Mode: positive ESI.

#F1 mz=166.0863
94.0784 = 6
103.0532 = 32 "C8H7+ (CH5NO2 lost)"
104.0591 = 5
107.0495 = 5 "C7H7O+ (C2H5NO lost)"
113.0292 = 4
119.0744 = 4
120.0805 = 100 "C8H10N+ (CH2O2 lost)"
121.0837 = 5
123.0911 = 14
125.9851 = 4
134.0447 = 5
142.9699 = 6
148.1151 = 5
149.0564 = 6
149.0734 = 5
149.1147 = 5
155.9674 = 4
163.0654 = 5
164.1448 = 6
166.0861 = 7 "precursor"
Identity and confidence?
Likely formula C9H11NO2 ([M+H]+, ion C9H12NO2+). Confidence 0.98. It comes off at 38 s.
Ranked candidates: Phenylalanine, NC(Cc1ccccc1)C(=O)O as [M+H]+, p=0.07; Cinnamic acid, O=C(O)C=Cc1ccccc1 as [M+NH4]+, p=0.05; other, p=0.88

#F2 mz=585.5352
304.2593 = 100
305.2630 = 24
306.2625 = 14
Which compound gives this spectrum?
Composition C36H70N2NaO2+; not identified further. Another ion of the same compound would help confirm this. Confidence 0.91. It comes off at 697 s.

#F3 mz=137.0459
92.0223 = 12 "C4H2N3+ (CH3NO lost)"
94.0400 = 6 "C4H4N3+ (HNCO lost)"
95.0383 = 5
96.0869 = 6
106.0019 = 5 "C4N3O+ (CH5N lost)"
106.0623 = 5
109.0510 = 5 "C4H5N4+ (CO lost)"
110.0349 = 51 "C4H4N3O+ (HCN lost)"
110.9735 = 4
111.0322 = 6
111.8790 = 4
119.0351 = 36 "C5H3N4+ (H2O lost)"
120.0360 = 11
120.0803 = 4
121.0155 = 5 "C4HN4O+ (CH4 lost)"
121.0878 = 4
122.0900 = 5
134.0919 = 9
135.0628 = 4
135.1091 = 5
137.0451 = 100 "precursor"
Annotation?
Likely formula C5H4N4O ([M+H]+, ion C5H5N4O+). Confidence 0.94. It comes off at 22 s.
Ranked candidates for C5H4N4O [M+H]+: Allopurinol, Oc1ncnc2n[nH]cc12, p=0.14; other, p=0.86

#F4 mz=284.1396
104.0530 = 8
107.0464 = 6
125.0711 = 7 "C6H9N2O+ (C10H9NO lost)"
130.0637 = 100 "C9H8N+ (C7H10N2O2 lost)"
131.0679 = 27
132.0790 = 13 "C9H10N+ (C7H8N2O2 lost)"
133.0833 = 8
147.0438 = 7 "C9H7O2+ (C7H11N3 lost)"
153.0704 = 10 "C12H9+ (C4H9N3O2 lost)"
160.1030 = 7
163.1468 = 9
170.0585 = 9 "C11H8NO+ (C5H10N2O lost)"
194.9331 = 7
195.1805 = 7
201.1055 = 7
201.9248 = 7
216.0260 = 6
238.1378 = 7
259.0795 = 8
267.1044 = 7
282.2765 = 8
284.1386 = 75 "precursor"
Identity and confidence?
Likely formula C16H17N3O2 ([M+H]+, ion C16H18N3O2+). Confidence 0.95. It comes off at 240 s.
Ranked candidates for C16H17N3O2 [M+H]+: cyclo(L-Trp-L-Pro), O=C1NC(Cc2c[nH]c3ccccc23)C(=O)N2CCCC12, p=0.26; CC=C1NC(=O)C(Cc2c[nH]c3ccccc23)N(C)C1=O, p=0.09; other, p=0.65

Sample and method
Organism: Streptococcus mitis
Instrument: maXis
Preparation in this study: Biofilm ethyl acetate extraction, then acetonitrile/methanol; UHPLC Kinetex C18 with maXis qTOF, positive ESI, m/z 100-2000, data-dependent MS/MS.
Material: biofilm extract
Data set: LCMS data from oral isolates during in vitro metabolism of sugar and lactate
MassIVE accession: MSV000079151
